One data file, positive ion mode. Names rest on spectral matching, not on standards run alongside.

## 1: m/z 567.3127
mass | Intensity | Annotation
122.0963 | 45 | C8H12N+
144.0806 | 41 | C10H10N+
247.1244 | 53 | C17H15N2+
248.1270 | 33 | 
260.1419 | 30 | C19H18N+
261.1435 | 20 | 
367.2164 | 76 | C26H27N2+
368.2199 | 100 | 
385.2267 | 44 | C26H29N2O+ loss of C12H10N2
386.2310 | 54 | 
Call: [M]+ of 3',4',5',6'-tetradehydrolongicaudatine Y (C38H39N4O); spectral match. CC=C1C[n+]2ccc3c([nH]c4ccccc43)c2CC1C1=CN2c3ccccc3C34CCN5CC(=CC)C(CC53)C(C1O)C24.

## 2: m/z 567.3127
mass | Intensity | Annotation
122.0963 | 59 | C8H12N+
144.0805 | 89 | C10H10N+
182.0843 | 56 | 
231.1008 | 41 | 
232.1055 | 61 | 
233.1091 | 56 | C16H13N2+
245.1160 | 54 | 
246.1235 | 51 | 
247.1243 | 100 | C17H15N2+
248.1277 | 53 | 
Call: 3',4',5',6'-tetradehydrolongicaudatine Y, C38H39N4O, [M]+, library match (level 2). SMILES C1(=CC)CN2CCC34c5ccccc5N5C=C(C6Cc7c8[nH]c9ccccc9c8cc[n+]7CC6=CC)C(O)C(C1CC23)C54.

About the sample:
Sample metadata: extract: methanol; method: LC-ESI-QTOF positive mode, C18, MS/MS 30/50/70 eV; material: pure compound standard: 3%27%2C4%27%2C5%27%2C6%27-tetradehydrolongicaudatine%20Y; run type: standard
Title: MetaboLights MTBLS142 - GNPS Collected tandem mass spectrometry data on monoterpene indole alkaloids from natural product chemistry research
Keywords: GNPS Metabolomics MetaboLights
